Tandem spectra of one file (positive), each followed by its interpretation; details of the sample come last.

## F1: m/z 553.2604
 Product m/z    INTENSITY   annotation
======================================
      89.060            4
     107.085            3     C8H11+
     109.101           10     C8H13+
     119.086            5     C9H11+
     125.096            3
     133.103            3
     135.117           14    C10H15+
     137.098            3
     155.070            5   C8H11O3+
     175.148            7    C13H19+
     181.027            4
     181.049          100    C9H9O4+
     182.053           10
     193.159            7   C13H21O+
     199.060            7   C9H11O5+
     211.169           10  C13H23O2+
     325.090            4  C15H17O8+
     343.103            4  C15H19O9+
-> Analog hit: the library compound | CC1=C(CCC(C)OC2OC(COC(=O)c3cc(O)c(O)c(O)c3)C(O)C(O)C2O)C(C)(C)CC(=O)C1 | [M+H]+ | delta +28.0313 | +C2H4. 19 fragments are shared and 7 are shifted. That gives C28H40O11 ([M+H]+). The formula is firmer than the structure. Elutes at 3.5 min.

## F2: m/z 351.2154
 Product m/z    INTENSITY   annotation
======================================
      93.070           11      C7H9+
      95.085            8     C7H11+
      99.044           18    C5H7O2+
     107.085           12     C8H11+
     109.065           10     C7H9O+
     121.101            9     C9H13+
     123.080           12
     125.060           10    C7H9O2+
     125.096           10
     149.096           13   C10H13O+
     165.091           10  C10H13O2+
     167.106           10  C10H15O2+
     183.102           20  C10H15O3+
     195.102           10  C11H15O3+
     209.117           22  C12H17O3+
     293.174           28  C17H25O4+
     333.205           14  C20H29O4+
     351.220          100 C20H31O5+ (precursor)
-> Composition C20H31O5+; not identified further. Confidence 1.00. Elutes at 3.5 min.

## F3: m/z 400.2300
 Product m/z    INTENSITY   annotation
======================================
      71.049           29     C4H7O+
      83.049           21     C5H7O+
      93.070           20      C7H9+
      99.044          100    C5H7O2+
     101.060           20    C5H9O2+
     107.086           21     C8H11+
     109.065           26     C7H9O+
     123.081           34
     125.060           25    C7H9O2+
     125.096           27
     137.096           20    C9H13O+
     165.091           45  C10H13O2+
     167.070           32   C9H11O3+
     167.106           22  C10H15O2+
     183.101           53  C10H15O3+
     217.086           21  C13H13O3+
     330.108           23
     365.202           27
-> Ion C20H34NO7+, likely [M+NH4]+ of C20H30O7; structure open. Confidence 0.91. Elutes at 3.5 min.

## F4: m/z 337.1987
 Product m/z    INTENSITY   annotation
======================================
      81.070            6      C6H9+
      93.071            4      C7H9+
      95.050            4     C6H7O+
      95.085            6     C7H11+
      97.066            5     C6H9O+
      99.044            7    C5H7O2+
     107.087            6     C8H11+
     109.066            6     C7H9O+
     109.102            4     C8H13+
     119.087            4
     123.081            7
     125.097            6
     133.103            5
     149.098            5
     151.077            4
     165.093            5
     319.194            4
     337.204          100 C19H29O5+ (precursor)
-> The ion is best explained as C19H29O5+. Elutes at 3.8 min.

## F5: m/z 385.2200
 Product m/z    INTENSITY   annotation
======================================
      67.055           29      C5H7+
      81.070           19      C6H9+
      83.086           28     C6H11+
      93.070           13      C7H9+
      95.049           13     C6H7O+
      95.085          100     C7H11+
      97.065           15     C6H9O+
      97.101           40     C7H13+
      99.044           26    C5H7O2+
     107.086           23     C8H11+
     109.101           22     C8H13+
     111.082           19    C7H11O+
     123.080           15
     125.096           51
     133.103           13
     189.112           29   C9H17O4+
     227.127           22  C12H19O4+
     385.223           40 C20H33O7+ (precursor)
-> Composition C20H33O7+; not identified further. This ion alone may not settle the call. Confidence 0.92. Elutes at 3.9 min.

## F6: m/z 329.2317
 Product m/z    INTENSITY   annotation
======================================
      67.054           36      C5H7+
      71.086           53     C5H11+
      81.070           41      C6H9+
      83.086           30     C6H11+
      93.070           33      C7H9+
      95.085           44     C7H11+
      97.101           31     C7H13+
      99.080           58    C6H11O+
     109.101           56     C8H13+
     121.101           37     C9H13+
     125.098           31
     139.112           61    C9H15O+
     151.112           29   C10H15O+
     155.107           33   C9H15O2+
     157.122           80   C9H17O2+
     173.117           40   C9H17O3+
     211.132           27  C12H19O3+
     293.210          100  C18H29O3+
-> Ion C18H33O5+, likely [M+H]+ of C18H32O5; structure open. Confidence 0.83. Elutes at 4.0 min.

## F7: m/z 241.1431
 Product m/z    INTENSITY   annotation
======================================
      71.086           29     C5H11+
      79.054           11      C6H7+
      81.070           18      C6H9+
      93.070           16      C7H9+
      95.085           27     C7H11+
      99.044           12    C5H7O2+
      99.080           26    C6H11O+
     107.085           38     C8H11+
     121.101           21     C9H13+
     125.096           45
     135.117           39    C10H15+
     145.101           21    C11H13+
     149.096           13   C10H13O+
     163.111           64   C11H15O+
     181.122           16  C11H17O2+
     213.112           11  C11H17O4+
     227.127          100  C12H19O4+
     228.131           17
-> Ion C13H21O4+, likely [M+H]+ of C13H20O4; structure open. Confidence 0.94. Elutes at 4.1 min.

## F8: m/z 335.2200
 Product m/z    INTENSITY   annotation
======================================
      71.086            2
      81.070            3      C6H9+
      85.065            2     C5H9O+
      93.071            4      C7H9+
      95.050            1     C6H7O+
      95.086            4     C7H11+
      99.045            3    C5H7O2+
      99.081            1
     107.087            5     C8H11+
     109.066            3     C7H9O+
     121.102            3     C9H13+
     123.081            2
     125.097            4
     133.103            2
     147.118            3    C11H15+
     151.114            3
     317.213            3  C20H29O3+
     335.224          100 C20H31O4+ (precursor)
-> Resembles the [M+H-H2O]+ spectrum of FA 18:3;O2 (m/z 293.2111); the precursor differs by +C2H2O. 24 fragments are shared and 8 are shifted. That gives C20H31O4+. The formula is firmer than the structure. Elutes at 4.3 min.

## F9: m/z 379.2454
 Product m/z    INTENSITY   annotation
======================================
      93.070           20      C7H9+
      95.085           14     C7H11+
      99.080           14    C6H11O+
     107.086           17     C8H11+
     109.101           16     C8H13+
     119.086           16     C9H11+
     121.103           28
     123.080           16
     125.060           22    C7H9O2+
     125.096           20
     127.113           16
     133.101           20    C10H13+
     147.117           14    C11H15+
     149.132           15    C11H17+
     155.109           14
     183.138           33  C11H19O2+
     209.117          100  C12H17O3+
     210.121           16
-> Composition C22H35O5+; not identified further. Confidence 1.00. Elutes at 4.3 min.

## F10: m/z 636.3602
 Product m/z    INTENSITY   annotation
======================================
      83.085           26     C6H11+
      95.086           16     C7H11+
      97.101           37     C7H13+
     107.085           15     C8H11+
     109.101           17     C8H13+
     111.082           15    C7H11O+
     125.096           58
     173.117           17   C9H17O3+
     175.096           21   C8H15O4+
     189.112           65   C9H17O4+
     213.112           37  C11H17O4+
     227.127          100  C12H19O4+
     228.131           17
     245.138           17  C12H21O5+
     385.222           15  C20H33O7+
     401.225           12
     413.215           15  C21H33O8+
     431.227           24  C21H35O9+
-> Ion C30H54NO13+, likely [M+NH4]+ of C30H50O13; structure open. Confidence 0.97. Elutes at 4.4 min.

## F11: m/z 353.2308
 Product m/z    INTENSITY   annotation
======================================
      71.086           19     C5H11+
      81.070           23      C6H9+
      83.086           12     C6H11+
      93.071           18      C7H9+
      95.086           20     C7H11+
      97.102           12     C7H13+
      99.044           11    C5H7O2+
      99.081           11    C6H11O+
     107.086           26     C8H11+
     109.102           18     C8H13+
     119.087           15
     121.102           16     C9H13+
     123.082           16
     125.098           18
     127.077           12   C7H11O2+
     133.103           15    C10H13+
     308.901           10
     353.235          100 C20H33O5+ (precursor)
-> Composition C20H33O5+; not identified further. This ion alone may not settle the call. Confidence 0.98. Elutes at 4.4 min.

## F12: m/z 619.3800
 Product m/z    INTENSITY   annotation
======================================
      67.054           20      C5H7+
      81.070           27      C6H9+
      83.085           26     C6H11+
      95.086           23     C7H11+
      97.101           61     C7H13+
     107.085           35     C8H11+
     109.101           23     C8H13+
     123.081           20
     125.096           92
     133.101           31    C10H13+
     153.091           22   C9H13O2+
     189.112           87   C9H17O4+
     209.079           28
     213.112           22  C11H17O4+
     227.127          100  C12H19O4+
     245.137           44  C12H21O5+
     415.232           25
     619.386           20 C30H55N2O11+ (precursor)
-> Composition C30H55N2O11+; not identified further. This ion alone may not settle the call. Confidence 0.95. Elutes at 4.6 min.

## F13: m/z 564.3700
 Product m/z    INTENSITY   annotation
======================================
      55.055           15      C4H7+
      79.054           11      C6H7+
      81.070           11      C6H9+
      83.086           22     C6H11+
      97.101           68     C7H13+
     107.085           24     C8H11+
     125.096          100
     143.107           25   C8H15O2+
     171.101           12   C9H15O3+
     189.112           69   C9H17O4+
     217.143           21  C11H21O4+
     227.127           28  C12H19O4+
     245.138           28  C12H21O5+
     359.242           30  C19H35O6+
     369.226           27
     387.237           70  C20H35O7+
     388.241           18
     529.338           17  C28H49O9+
-> Ion C28H54NO10+, likely [M+NH4]+ of C28H50O10; structure open. Confidence 0.96. Elutes at 4.6 min.

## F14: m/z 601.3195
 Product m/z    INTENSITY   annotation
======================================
      67.055           12      C5H7+
      79.054           13      C6H7+
      81.070           23      C6H9+
      95.085           21     C7H11+
      97.101           38     C7H13+
     107.086           17     C8H11+
     123.080           64
     125.096           63
     141.091           17   C8H13O2+
     153.091           29   C9H13O2+
     171.102           12   C9H15O3+
     187.097           17   C9H15O4+
     189.112           56   C9H17O4+
     227.127          100  C12H19O4+
     228.131           15
     397.222           25  C21H33O7+
     413.217           37  C21H33O8+
     583.311           14 C30H47O11+
-> Ion C30H49O12+, likely [M+H]+ of C30H48O12; structure open. Confidence 0.93. Elutes at 4.7 min.

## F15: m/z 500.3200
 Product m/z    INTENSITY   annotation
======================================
      93.071           21      C7H9+
      95.086           23     C7H11+
      99.045           24    C5H7O2+
     107.085           25     C8H11+
     109.101           21     C8H13+
     111.080           22    C7H11O+
     125.096           50
     133.103           26
     149.096           28   C10H13O+
     151.112           40   C10H15O+
     153.091           36   C9H13O2+
     165.093           20
     167.106           54  C10H15O2+
     183.102           73  C10H15O3+
     195.102          100  C11H15O3+
     213.115           28
     277.180           37  C17H25O3+
     295.189           65  C17H27O4+
-> Composition C26H46NO8+; not identified further. Confidence 0.98. Elutes at 4.7 min.

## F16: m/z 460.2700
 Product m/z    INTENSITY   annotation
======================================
      69.034            4     C4H5O+
      83.049            2
      95.085            2
      97.101            2
      99.044            2
     107.085            6     C8H11+
     119.085          100     C9H11+
     120.089           12
     125.096            4
     129.055            2
     133.065            2
     135.080           26
     136.085            2
     281.137            3
     415.212            3
-> Formula C25H35N5O2 ([M+Na]+), rings plus double bonds: 11. No structure assigned. Elutes at 4.8 min.

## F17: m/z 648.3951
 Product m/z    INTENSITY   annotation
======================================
      67.054           15      C5H7+
      81.071           18      C6H9+
      83.085           16     C6H11+
      93.070           16      C7H9+
      95.085           16     C7H11+
      97.101           41     C7H13+
     107.086           26     C8H11+
     109.101           16     C8H13+
     125.096           53
     163.111           18   C11H15O+
     181.125           17
     189.112           57   C9H17O4+
     191.107           23  C12H15O2+
     227.127          100  C12H19O4+
     228.131           16
     245.137           25  C12H21O5+
     369.234           19
     425.253           15  C23H37O7+
-> Ion C32H58NO12+, likely [M+NH4]+ of C32H54O12; structure open. Confidence 0.91. Elutes at 4.8 min.

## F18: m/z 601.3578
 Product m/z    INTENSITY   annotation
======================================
      59.049           20     C3H7O+
      67.054           23      C5H7+
      81.070           25      C6H9+
      83.086           29     C6H11+
      89.060           36    C4H9O2+
      93.070           23      C7H9+
      95.085           26     C7H11+
      97.101           51     C7H13+
     107.085           37     C8H11+
     109.101           24     C8H13+
     123.080           20
     123.117           21     C9H15+
     125.096           90
     133.101           19    C10H13+
     189.112           54   C9H17O4+
     227.127          100  C12H19O4+
     397.221           21  C21H33O7+
     415.231           19  C21H35O8+
-> Composition C31H53O11+; not identified further. This ion alone may not settle the call. Confidence 0.95. Elutes at 5.0 min.

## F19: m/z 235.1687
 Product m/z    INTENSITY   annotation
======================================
      57.070           17      C4H9+
      81.071            3      C6H9+
      93.071            1      C7H9+
      95.050            1     C6H7O+
      95.086            3     C7H11+
     109.066            2     C7H9O+
     109.102            2     C8H13+
     119.086            1     C9H11+
     121.102            2     C9H13+
     123.045            1    C7H7O2+
     135.118            2
     172.978            4
     179.107           21  C11H15O2+
     180.112            3
     190.989            1
     213.923            5
     217.197            1
     235.169          100 C15H23O2+ (precursor)
-> Ion C15H23O2+, likely [M+H]+ of C15H22O2; structure open. Confidence 0.92. Elutes at 5.2 min.
Candidates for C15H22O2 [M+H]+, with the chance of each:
- 3,5-Di-tert-butylsalicylaldehyde, CC(C)(C)c1cc(C=O)c(O)c(C(C)(C)C)c1 (31%)
- 3,5-Ditert-butyl-4-hydroxybenzaldehyde, CC(C)(C)c1cc(C=O)cc(C(C)(C)C)c1O (27%)
- 3,5-Di-tert-butylbenzoic acid, CC(C)(C)c1cc(C(=O)O)cc(C(C)(C)C)c1 (4%)
- other (38%)

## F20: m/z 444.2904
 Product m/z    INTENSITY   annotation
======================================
      67.054           20      C5H7+
      71.086           28     C5H11+
      81.071           33      C6H9+
      85.065           19     C5H9O+
      93.070           25      C7H9+
      95.049           22     C6H7O+
      95.085           40     C7H11+
      97.101           20     C7H13+
      99.080           27    C6H11O+
     107.085           34     C8H11+
     109.101           26     C8H13+
     121.101           20     C9H13+
     125.096           57
     151.112           53   C10H15O+
     155.107           21   C9H15O2+
     163.114           22
     293.210          100  C18H29O3+
     294.218           22
-> Ion C23H42NO7+, likely [M+NH4]+ of C23H38O7; structure open. Confidence 0.95. Elutes at 5.2 min.

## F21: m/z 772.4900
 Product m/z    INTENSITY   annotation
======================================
      57.070           24      C4H9+
      67.055           30      C5H7+
      81.070           35      C6H9+
      83.085           27     C6H11+
      89.060           46
      93.070           27      C7H9+
      95.085           40     C7H11+
      97.101           47     C7H13+
     107.085           40     C8H11+
     109.101           33     C8H13+
     111.082           21    C7H11O+
     121.101           25     C9H13+
     123.080           22
     125.096           81
     133.086           21
     184.073          100 C5H15NO4P+
     189.112           38   C9H17O4+
     227.127           77  C12H19O4+
-> phosphatidylcholine; PC 36:9; C44H70NO8P; [M+H]+. Elutes at 5.4 min.

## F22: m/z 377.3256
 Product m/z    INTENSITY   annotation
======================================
      57.070           75      C4H9+
      69.071            7      C5H9+
      71.086           70     C5H11+
      81.071           10      C6H9+
      83.086            8     C6H11+
      85.101           42     C6H13+
      89.060          100
      95.085           11     C7H11+
      97.102            7     C7H13+
      99.081            6    C6H11O+
     107.086            7     C8H11+
     109.102            8     C8H13+
     125.098            7
     133.086           46
     147.119            7
     177.114           10
     195.123           35   C8H19O5+
     377.330           10 C21H45O5+ (precursor)
-> Composition C21H45O5+; not identified further. Confidence 1.00. Elutes at 5.5 min.

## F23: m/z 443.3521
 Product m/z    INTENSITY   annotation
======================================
      57.070           22      C4H9+
      69.070           22      C5H9+
      71.086           27     C5H11+
      81.070           34      C6H9+
      83.085           21     C6H11+
      85.101           22     C6H13+
      95.085           33     C7H11+
      97.101           21     C7H13+
     107.085           18     C8H11+
     109.101           28     C8H13+
     133.101           16    C10H13+
     135.117           12    C10H15+
     157.101           11    C12H13+
     183.117           11    C14H15+
     239.179           28    C18H23+
     257.190           18   C18H25O+
     425.340           20  C29H45O2+
     443.352          100 C29H47O3+ (precursor)
-> Ion C29H47O3+, likely [M+H]+ of C29H46O3; structure open. Confidence 0.78. Elutes at 5.6 min.

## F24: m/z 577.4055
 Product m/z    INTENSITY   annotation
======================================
      81.070            2      C6H9+
      95.086            1     C7H11+
     109.102            1     C8H13+
     123.042            2  C5H8NaO2+
     163.075            2  C10H11O2+
     183.102            1  C10H15O3+
     211.095            2
     223.096            3  C12H15O4+
     223.133            1  C13H19O3+
     235.134            2  C14H19O3+
     293.140            1  C16H21O5+
     321.167            7 C16H26NaO5+
     322.174            1
     477.364            3
     478.364            1
     519.373            1
     537.317            1
     577.407          100 C32H58NaO7+ (precursor)
-> Ion C32H58NaO7+, likely [M+Na]+ of C32H58O7; structure open. Confidence 0.93. Elutes at 5.8 min.

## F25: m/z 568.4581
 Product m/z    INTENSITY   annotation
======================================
     107.087           13     C8H11+
     109.065            8     C7H9O+
     111.081           14    C7H11O+
     125.096           27
     133.103           11
     139.076           12   C8H11O2+
     139.113           12
     149.098           21
     151.112           31   C10H15O+
     153.091           21   C9H13O2+
     167.106           45  C10H15O2+
     177.093           16
     183.104           15
     195.102          100  C11H15O3+
     213.114           11
     259.173           13
     277.180           28  C17H25O3+
     295.190           27  C17H27O4+
-> Ion C33H62NO6+, likely [M+NH4]+ of C33H58O6; structure open. Confidence 0.97. Elutes at 6.0 min.

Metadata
Source: Homo sapiens
Instrument: Q Exactive
Preparation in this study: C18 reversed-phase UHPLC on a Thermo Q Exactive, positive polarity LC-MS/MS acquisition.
Sample: method: C18 RP-UHPLC, positive mode, Q Exactive; material: feces
Study: ONR HumanStudy
Keywords: Sleep
